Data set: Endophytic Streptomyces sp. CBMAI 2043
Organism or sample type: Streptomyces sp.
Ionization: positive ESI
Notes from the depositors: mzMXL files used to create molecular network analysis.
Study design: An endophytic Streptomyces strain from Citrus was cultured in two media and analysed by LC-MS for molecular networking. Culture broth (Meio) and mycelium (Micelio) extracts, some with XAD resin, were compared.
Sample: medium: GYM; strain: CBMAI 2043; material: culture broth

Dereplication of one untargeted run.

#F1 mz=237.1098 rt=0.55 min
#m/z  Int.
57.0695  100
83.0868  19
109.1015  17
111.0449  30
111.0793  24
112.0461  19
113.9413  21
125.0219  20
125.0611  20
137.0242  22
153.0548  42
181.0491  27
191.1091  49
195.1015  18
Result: Composition C13H17O4+; not identified further. Estimated probability 0.98.
Peak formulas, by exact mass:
- 57.0695 C4H9+
- 109.1015 C8H13+
- 111.0449 C6H7O2+
- 137.0242 C7H5O3+
- 153.0548 C8H9O3+ loss of C5H8O
- 181.0491 C9H9O4+ loss of C4H8
- 195.1015 C11H15O3+ loss of C2H2O

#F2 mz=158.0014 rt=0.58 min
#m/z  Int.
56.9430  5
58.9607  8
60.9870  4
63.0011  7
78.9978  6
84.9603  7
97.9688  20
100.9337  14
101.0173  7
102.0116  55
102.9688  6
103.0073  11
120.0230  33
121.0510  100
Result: Not annotated.

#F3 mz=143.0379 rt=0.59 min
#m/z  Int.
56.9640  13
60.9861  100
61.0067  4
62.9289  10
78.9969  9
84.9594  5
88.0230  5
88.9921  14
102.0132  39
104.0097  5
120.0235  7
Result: No confident match or formula.

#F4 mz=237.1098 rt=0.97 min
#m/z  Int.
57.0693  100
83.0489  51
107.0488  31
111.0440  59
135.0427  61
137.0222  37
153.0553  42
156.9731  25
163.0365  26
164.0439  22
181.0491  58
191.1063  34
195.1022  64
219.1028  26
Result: Composition C13H17O4+; not identified further. Estimated probability 0.96.
Possible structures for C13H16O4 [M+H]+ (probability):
- COc1cc2c(cc1OC)C(=O)CC(C)(C)O2 0.07
- DIHYDRO-beta-TUBAIC ACID, COc1c(C(=O)O)ccc2c1CCC(C)(C)O2 0.07
- CC(=O)c1cc(O)c(O)c(C(=O)CC(C)C)c1 (in silico) 0.04
- not listed 0.82
Peak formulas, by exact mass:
- 57.0693 C4H9+
- 83.0489 C5H7O+
- 107.0488 C7H7O+
- 111.0440 C6H7O2+
- 153.0553 C8H9O3+ loss of C5H8O
- 181.0491 C9H9O4+ loss of C4H8
- 191.1063 C12H15O2+ loss of CH2O2
- 195.1022 C11H15O3+ loss of C2H2O

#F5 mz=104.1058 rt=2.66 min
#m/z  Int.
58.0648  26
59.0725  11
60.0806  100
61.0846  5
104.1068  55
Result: C5H14NO, seen as [M]+; assigned to Choline, C[N+](C)(C)CCO. Estimated probability 0.93.
Possible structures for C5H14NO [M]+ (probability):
- Choline, C[N+](C)(C)CCO 0.93
- not listed 0.07
Peak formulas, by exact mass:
- 58.0648 C3H8N+ dimethyliminium
- 60.0806 C3H10N+ protonated trimethylamine
- 104.1068 precursor

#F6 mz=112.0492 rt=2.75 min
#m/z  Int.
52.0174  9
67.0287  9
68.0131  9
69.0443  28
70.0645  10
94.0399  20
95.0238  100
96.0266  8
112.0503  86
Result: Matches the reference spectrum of Cytosine. Formula C4H5N3O, ion [M+H]+, structure N=c1ccnc(O)[nH]1.
Peak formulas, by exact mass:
- 52.0174 C3H2N+ loss of CH4N2O
- 67.0287 C3H3N2+ loss of CH3NO
- 68.0131 C3H2NO+ loss of CH4N2
- 69.0443 C3H5N2+ loss of HNCO
- 94.0399 C4H4N3+ loss of H2O
- 95.0238 C4H3N2O+ loss of NH3
- 112.0503 precursor

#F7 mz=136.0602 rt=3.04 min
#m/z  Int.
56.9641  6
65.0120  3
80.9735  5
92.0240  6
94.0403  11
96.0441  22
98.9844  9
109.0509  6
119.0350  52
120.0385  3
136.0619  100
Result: Composition C5H6N5+; not identified further. Estimated probability 0.99.
Peak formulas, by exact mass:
- 92.0240 C4H2N3+ loss of CH4N2
- 94.0403 C4H4N3+ loss of CH2N2
- 109.0509 C4H5N4+ loss of HCN
- 119.0350 C5H3N4+ loss of NH3
- 136.0619 precursor

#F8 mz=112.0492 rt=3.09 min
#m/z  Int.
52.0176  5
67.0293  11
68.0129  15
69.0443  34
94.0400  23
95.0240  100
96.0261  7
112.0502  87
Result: Neutral formula C4H5N3O ([M+H]+); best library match Cytosine, SMILES c1(=N)ccnc(O)[nH]1.
Peak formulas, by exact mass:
- 52.0176 C3H2N+ loss of CH4N2O
- 67.0293 C3H3N2+ loss of CH3NO
- 68.0129 C3H2NO+ loss of CH4N2
- 69.0443 C3H5N2+ loss of HNCO
- 94.0400 C4H4N3+ loss of H2O
- 95.0240 C4H3N2O+ loss of NH3
- 112.0502 precursor

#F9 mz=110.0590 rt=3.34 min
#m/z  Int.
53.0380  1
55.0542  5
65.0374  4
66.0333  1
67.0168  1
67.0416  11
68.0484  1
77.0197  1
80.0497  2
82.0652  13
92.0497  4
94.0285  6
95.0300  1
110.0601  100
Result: C6H8NO+; most likely C6H7NO as [M+H]+. No structure assigned. Estimated probability 0.95.
Possible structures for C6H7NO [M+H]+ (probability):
- 3-Hydroxy-2-methylpyridine, Cc1ncccc1O 0.28
- 6-Methyl-3-hydroxypyridine, Cc1ccc(O)cn1 0.04
- not listed 0.68
Peak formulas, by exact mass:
- 53.0380 C4H5+ loss of C2H3NO
- 55.0542 C4H7+ loss of C2HNO
- 66.0333 C4H4N+ loss of C2H4O
- 80.0497 C5H6N+ loss of CH2O
- 82.0652 C5H8N+ loss of CO
- 92.0497 C6H6N+ loss of H2O
- 94.0285 C5H4NO+ loss of CH4
- 110.0601 precursor

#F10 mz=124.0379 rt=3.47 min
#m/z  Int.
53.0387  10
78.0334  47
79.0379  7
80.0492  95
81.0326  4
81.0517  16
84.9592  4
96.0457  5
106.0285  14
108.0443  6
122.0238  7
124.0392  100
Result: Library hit: nicotinic acid; C6H5NO2; [M+H]+; c1ccc(C(=O)O)cn1. The spectrum does not separate it from Isonicotinic acid (O=C(O)c1ccncc1).
Peak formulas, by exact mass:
- 53.0387 C4H5+ loss of C2HNO2
- 78.0334 C5H4N+ loss of CH2O2
- 80.0492 C5H6N+ loss of CO2
- 106.0285 C6H4NO+ loss of H2O
- 124.0392 precursor

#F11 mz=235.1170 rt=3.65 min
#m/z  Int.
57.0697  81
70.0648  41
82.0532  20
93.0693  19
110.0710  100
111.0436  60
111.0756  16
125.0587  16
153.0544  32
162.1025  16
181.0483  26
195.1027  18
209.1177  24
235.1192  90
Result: C11H14N4O2, seen as [M+H]+; assigned to Cyclo(his-pro), O=C1C(Cc2cnc[nH]2)N=C(O)C2CCCN12. Likely class: Carboxylic acids and derivatives. Estimated probability 1.00.
Possible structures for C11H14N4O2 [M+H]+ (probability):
- Cyclo(his-pro), O=C1C(Cc2cnc[nH]2)N=C(O)C2CCCN12 1.00
- not listed 0.00
Peak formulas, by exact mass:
- 57.0697 C4H9+
- 70.0648 C4H8N+ pyrrolinium (proline/pyrrolidine immonium)
- 93.0693 C7H9+
- 110.0710 C5H8N3+ histidine immonium
- 111.0436 C6H7O2+
- 125.0587 C7H9O2+
- 162.1025 C9H12N3+ loss of C2H3NO2
- 235.1192 precursor

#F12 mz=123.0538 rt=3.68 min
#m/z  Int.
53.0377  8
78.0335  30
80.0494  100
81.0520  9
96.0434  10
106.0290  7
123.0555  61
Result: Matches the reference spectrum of Nicotinamide. Formula C6H6N2O, ion [M+H]+, structure NC(=O)c1cccnc1.
Peak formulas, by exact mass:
- 53.0377 C4H5+ loss of C2H2N2O
- 78.0335 C5H4N+ loss of CH3NO
- 80.0494 C5H6N+ loss of HNCO
- 96.0434 C5H6NO+ loss of HCN
- 106.0290 C6H4NO+ loss of NH3
- 123.0555 precursor

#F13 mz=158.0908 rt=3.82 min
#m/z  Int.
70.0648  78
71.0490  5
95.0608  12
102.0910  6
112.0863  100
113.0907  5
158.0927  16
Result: C6H12N3O2+; most likely C6H11N3O2 as [M+H]+. No structure assigned. Estimated probability 0.97.
Possible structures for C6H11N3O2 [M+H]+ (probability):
- 2-amino-5-(cyanoamino)pentanoic acid, N#CNCCCC(N)C(=O)O 0.30
- NC1=NCCCC(C(=O)O)N1 0.23
- 2-amino-2-(propyliminomethylimino)acetic acid, CCCN=CN=C(N)C(=O)O 0.04
- not listed 0.43
Peak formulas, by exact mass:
- 70.0648 C4H8N+ loss of C2H4N2O2
- 71.0490 C4H7O+ loss of C2H5N3O
- 95.0608 C5H7N2+ loss of CH5NO2
- 102.0910 C5H12NO+ loss of CN2O
- 112.0863 C5H10N3+ loss of CH2O2
- 158.0927 precursor

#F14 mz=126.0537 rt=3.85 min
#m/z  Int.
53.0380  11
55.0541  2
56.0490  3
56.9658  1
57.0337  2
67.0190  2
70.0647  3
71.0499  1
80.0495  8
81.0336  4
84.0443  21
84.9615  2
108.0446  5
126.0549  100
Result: Composition C6H8NO2+; not identified further. Estimated probability 1.00.
Peak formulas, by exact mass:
- 53.0380 C4H5+ loss of C2H3NO2
- 55.0541 C4H7+ loss of C2HNO2
- 56.0490 C3H6N+ loss of C3H2O2
- 57.0337 C3H5O+ loss of C3H3NO
- 70.0647 C4H8N+ loss of C2O2
- 71.0499 C4H7O+ loss of C2HNO
- 80.0495 C5H6N+ loss of CH2O2
- 81.0336 C5H5O+ loss of CH3NO
- 84.0443 C4H6NO+ loss of C2H2O
- 108.0446 C6H6NO+ loss of H2O
- 126.0549 precursor

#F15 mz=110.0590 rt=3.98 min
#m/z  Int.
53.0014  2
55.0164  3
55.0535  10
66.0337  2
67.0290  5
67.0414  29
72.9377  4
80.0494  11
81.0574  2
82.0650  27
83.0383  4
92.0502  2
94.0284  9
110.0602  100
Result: C6H8NO+; most likely C6H7NO as [M+H]+. No structure assigned. Estimated probability 0.94.
Possible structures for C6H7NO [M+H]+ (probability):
- 6-Methyl-3-hydroxypyridine, Cc1ccc(O)cn1 0.16
- 3-Hydroxy-2-methylpyridine, Cc1ncccc1O 0.09
- not listed 0.75
Peak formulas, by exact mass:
- 53.0014 C3HO+ loss of C3H7N
- 55.0535 C4H7+ loss of C2HNO
- 66.0337 C4H4N+ loss of C2H4O
- 80.0494 C5H6N+ loss of CH2O
- 82.0650 C5H8N+ loss of CO
- 92.0502 C6H6N+ loss of H2O
- 94.0284 C5H4NO+ loss of CH4
- 110.0602 precursor

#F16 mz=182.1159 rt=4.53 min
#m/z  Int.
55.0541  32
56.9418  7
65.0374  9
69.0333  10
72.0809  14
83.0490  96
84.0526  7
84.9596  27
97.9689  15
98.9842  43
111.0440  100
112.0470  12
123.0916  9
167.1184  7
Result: Composition C10H16NO2+; not identified further. Estimated probability 1.00.
Peak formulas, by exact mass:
- 55.0541 C4H7+
- 69.0333 C4H5O+
- 72.0809 C4H10N+
- 83.0490 C5H7O+ loss of C5H9NO
- 111.0440 C6H7O2+ loss of C4H9N

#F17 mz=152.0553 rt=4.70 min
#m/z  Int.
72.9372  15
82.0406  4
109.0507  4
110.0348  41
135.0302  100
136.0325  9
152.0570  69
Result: [M+H]+ of guanine (C5H5N5O); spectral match. Nc1nc(=O)c2[nH]cnc2[nH]1 Could also be Isoguanine (Nc1nc(=O)[nH]c2nc[nH]c12).
Peak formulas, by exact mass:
- 109.0507 C4H5N4+ loss of HNCO
- 110.0348 C4H4N3O+ loss of CH2N2
- 135.0302 C5H3N4O+ loss of NH3
- 152.0570 precursor

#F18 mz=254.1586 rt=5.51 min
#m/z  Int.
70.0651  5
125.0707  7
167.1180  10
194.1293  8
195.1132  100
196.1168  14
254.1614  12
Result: Composition C11H20N5O2+; not identified further. Estimated probability 1.00.
Peak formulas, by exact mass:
- 70.0651 C4H8N+
- 125.0707 C6H9N2O+
- 167.1180 C9H15N2O+ loss of C2H5N3O
- 194.1293 C10H16N3O+ loss of CH4N2O
- 195.1132 C10H15N2O2+ loss of CH5N3
- 254.1614 precursor

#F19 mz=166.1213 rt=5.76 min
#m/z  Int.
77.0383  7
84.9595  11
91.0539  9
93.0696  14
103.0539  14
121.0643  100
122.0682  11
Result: Composition C10H16NO+; not identified further. Estimated probability 1.00.
Peak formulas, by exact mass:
- 77.0383 C6H5+ loss of C4H11NO
- 91.0539 C7H7+ loss of C3H9NO
- 93.0696 C7H9+ loss of C3H7NO
- 103.0539 C8H7+ loss of C2H9NO
- 121.0643 C8H9O+ loss of C2H7N

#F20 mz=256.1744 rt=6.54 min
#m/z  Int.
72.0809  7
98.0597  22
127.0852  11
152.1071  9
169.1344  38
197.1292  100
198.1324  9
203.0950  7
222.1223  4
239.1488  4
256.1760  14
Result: C11H22N5O2+; most likely C11H21N5O2 as [M+H]+. No structure assigned. Estimated probability 0.95.
Possible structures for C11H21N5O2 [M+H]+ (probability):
- CC(C)C1NC(=O)C(CCCNC(=N)N)NC1=O (in silico) 0.18
- not listed 0.82
Peak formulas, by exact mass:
- 72.0809 C4H10N+
- 98.0597 C5H8NO+
- 152.1071 C9H14NO+
- 169.1344 C9H17N2O+ loss of C2H5N3O
- 197.1292 C10H17N2O2+ loss of CH5N3
- 256.1760 precursor

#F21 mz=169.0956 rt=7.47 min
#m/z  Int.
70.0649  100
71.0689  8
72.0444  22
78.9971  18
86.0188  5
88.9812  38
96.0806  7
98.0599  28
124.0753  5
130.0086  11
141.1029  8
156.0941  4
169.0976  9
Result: C8H13N2O2+; most likely C8H12N2O2 as [M+H]+. No structure assigned. Estimated probability 0.91.
Possible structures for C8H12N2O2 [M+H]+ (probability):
- Cyclo(-Ala-Pro), CC1N=C(O)C2CCCN2C1=O 0.43
- not listed 0.57
Peak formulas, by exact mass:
- 70.0649 C4H8N+ loss of C4H5NO2
- 72.0444 C3H6NO+ loss of C5H7NO
- 96.0806 C6H10N+ loss of C2H3NO2
- 98.0599 C5H8NO+ loss of C3H5NO
- 124.0753 C7H10NO+ loss of CH3NO
- 141.1029 C7H13N2O+ loss of CO
- 169.0976 precursor

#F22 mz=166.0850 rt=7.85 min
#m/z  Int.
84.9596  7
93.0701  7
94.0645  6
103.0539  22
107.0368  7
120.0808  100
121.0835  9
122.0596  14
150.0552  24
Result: Tentative: Phenylalanine (C9H11NO2, [M+H]+), NC(Cc1ccccc1)C(=O)O, or a close isomer.
Peak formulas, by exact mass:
- 93.0701 C7H9+ loss of C2H3NO2
- 103.0539 C8H7+ loss of CH5NO2
- 120.0808 C8H10N+ loss of CH2O2

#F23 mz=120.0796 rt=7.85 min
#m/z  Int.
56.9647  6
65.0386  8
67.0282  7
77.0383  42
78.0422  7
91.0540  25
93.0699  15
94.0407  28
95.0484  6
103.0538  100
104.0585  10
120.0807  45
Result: Composition C8H10N+; not identified further. May be an in-source fragment. Estimated probability 1.00.
Peak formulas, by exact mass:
- 65.0386 C5H5+ loss of C3H5N
- 77.0383 C6H5+ loss of C2H5N
- 91.0540 C7H7+ loss of CH3N
- 93.0699 C7H9+ loss of HCN
- 103.0538 C8H7+ loss of NH3
- 120.0807 precursor

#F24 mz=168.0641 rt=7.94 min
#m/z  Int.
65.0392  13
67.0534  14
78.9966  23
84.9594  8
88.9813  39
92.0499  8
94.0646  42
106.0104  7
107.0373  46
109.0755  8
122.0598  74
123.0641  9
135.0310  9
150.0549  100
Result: C8H10NO3+; most likely C8H9NO3 as [M+H]+. No structure assigned. Estimated probability 0.99.
Peak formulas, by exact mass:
- 65.0392 C5H5+
- 67.0534 C5H7+
- 92.0499 C6H6N+ loss of C2H4O3
- 94.0646 C6H8N+ loss of C2H2O3
- 107.0373 C6H5NO+•
- 122.0598 C7H8NO+ loss of CH2O2
- 150.0549 C8H8NO2+ loss of H2O

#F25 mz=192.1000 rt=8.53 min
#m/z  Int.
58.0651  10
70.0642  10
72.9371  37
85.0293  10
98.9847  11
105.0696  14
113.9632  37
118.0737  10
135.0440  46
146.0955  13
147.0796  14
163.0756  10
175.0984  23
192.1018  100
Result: Composition C11H14NO2+; not identified further. Estimated probability 0.94.
Peak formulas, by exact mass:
- 58.0651 C3H8N+
- 70.0642 C4H8N+
- 85.0293 C4H5O2+
- 105.0696 C8H9+ loss of C3H5NO2
- 135.0440 C8H7O2+ loss of C3H7N
- 146.0955 C10H12N+ loss of CH2O2
- 147.0796 C10H11O+ loss of CH3NO
- 163.0756 C10H11O2+ loss of CH3N
- 175.0984 C11H13NO+•
- 192.1018 precursor

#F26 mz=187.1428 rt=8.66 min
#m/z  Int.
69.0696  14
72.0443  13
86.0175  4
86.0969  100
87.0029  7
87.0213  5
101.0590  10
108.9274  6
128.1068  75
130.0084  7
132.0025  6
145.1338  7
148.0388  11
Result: C9H19N2O2+; most likely C9H18N2O2 as [M+H]+. No structure assigned. Likely class: Carboxylic acids and derivatives. Estimated probability 0.93.
Possible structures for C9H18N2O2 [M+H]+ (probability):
- N-(5-acetamidopentyl)acetamide, CC(=O)NCCCCCNC(C)=O 0.30
- not listed 0.70
Peak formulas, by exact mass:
- 69.0696 C5H9+
- 72.0443 C3H6NO+
- 86.0969 C5H12N+
- 101.0590 C5H9O2+ loss of C4H10N2
- 128.1068 C7H14NO+ loss of C2H5NO
- 145.1338 C7H17N2O+ loss of C2H2O

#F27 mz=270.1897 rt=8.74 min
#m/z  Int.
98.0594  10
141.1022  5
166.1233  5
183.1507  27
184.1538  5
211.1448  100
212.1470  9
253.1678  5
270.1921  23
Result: C12H24N5O2+; most likely C12H23N5O2 as [M+H]+. No structure assigned. Estimated probability 0.96.
Possible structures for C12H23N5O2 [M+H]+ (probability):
- cyclo(L-Leu-Arg), CC(C)CC1NC(=O)C(CCCNC(=N)N)NC1=O 0.44
- CCC(C)C1NC(=O)C(CCCNC(=N)N)NC1=O (in silico) 0.07
- not listed 0.49
Peak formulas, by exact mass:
- 98.0594 C5H8NO+
- 141.1022 C7H13N2O+
- 166.1233 C10H16NO+
- 211.1448 C11H19N2O2+ loss of CH5N3
- 270.1921 precursor

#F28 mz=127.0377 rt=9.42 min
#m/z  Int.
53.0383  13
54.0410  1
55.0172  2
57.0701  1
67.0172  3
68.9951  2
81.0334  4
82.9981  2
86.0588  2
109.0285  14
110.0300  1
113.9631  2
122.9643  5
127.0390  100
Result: Composition C6H7O3+; not identified further. Estimated probability 1.00.
Peak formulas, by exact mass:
- 53.0383 C4H5+ loss of C2H2O3
- 55.0172 C3H3O+ loss of C3H4O2
- 67.0172 C4H3O+ loss of C2H4O2
- 81.0334 C5H5O+ loss of CH2O2
- 109.0285 C6H5O2+ loss of H2O
- 127.0390 precursor

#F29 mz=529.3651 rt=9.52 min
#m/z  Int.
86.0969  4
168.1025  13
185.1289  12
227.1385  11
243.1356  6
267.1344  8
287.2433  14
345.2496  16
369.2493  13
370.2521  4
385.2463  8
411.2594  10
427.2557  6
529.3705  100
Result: C25H49N6O6+; most likely C25H48N6O6 as [M+H]+. No structure assigned. Estimated probability 0.96.
Possible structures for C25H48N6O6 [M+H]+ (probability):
- CC(=O)NCCCCCNC(=O)CCC(=O)NCCCCCNC(=O)CCC(=O)N(O)CCCCCN (in silico) 0.05
- CC(=O)NCCCCCNC(=O)CCC(=O)N(O)CCCCCNC(=O)CCC(=O)NCCCCCN (in silico) 0.04
- CC(=O)NCCCCCNC(=O)CCC(=O)NCCCCCNC(=O)CCC(=O)NCCCCCNO 0.03
- not listed 0.88
Peak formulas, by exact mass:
- 86.0969 C5H12N+
- 168.1025 C9H14NO2+
- 185.1289 C9H17N2O2+
- 227.1385 C11H19N2O3+
- 243.1356 C12H15N6+
- 287.2433 C14H31N4O2+
- 345.2496 C16H33N4O4+
- 369.2493 C18H33N4O4+
- 385.2463 C20H35NO6+•
- 411.2594 C20H35N4O5+
- 427.2557 C20H35N4O6+
- 529.3705 precursor

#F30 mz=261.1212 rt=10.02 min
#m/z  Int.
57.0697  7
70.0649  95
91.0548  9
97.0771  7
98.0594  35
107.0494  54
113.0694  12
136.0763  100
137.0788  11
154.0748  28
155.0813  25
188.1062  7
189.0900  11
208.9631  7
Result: [M+H]+ of C14H16N2O3: cyclo(tyrosyl-prolyl), O=C1NC(Cc2ccc(O)cc2)C(=O)N2CCCC12, or an isomer much like it. Estimated probability 0.95.
Possible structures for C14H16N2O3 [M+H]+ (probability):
- cyclo(tyrosyl-prolyl), O=C1NC(Cc2ccc(O)cc2)C(=O)N2CCCC12 0.95
- not listed 0.05
Peak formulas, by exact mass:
- 57.0697 C4H9+
- 70.0649 C4H8N+
- 91.0548 C7H7+
- 98.0594 C5H8NO+
- 107.0494 C7H7O+
- 136.0763 C8H10NO+
- 155.0813 C7H11N2O2+
- 188.1062 C12H14NO+ loss of C2H3NO2
- 189.0900 C12H13O2+ loss of C2H4N2O
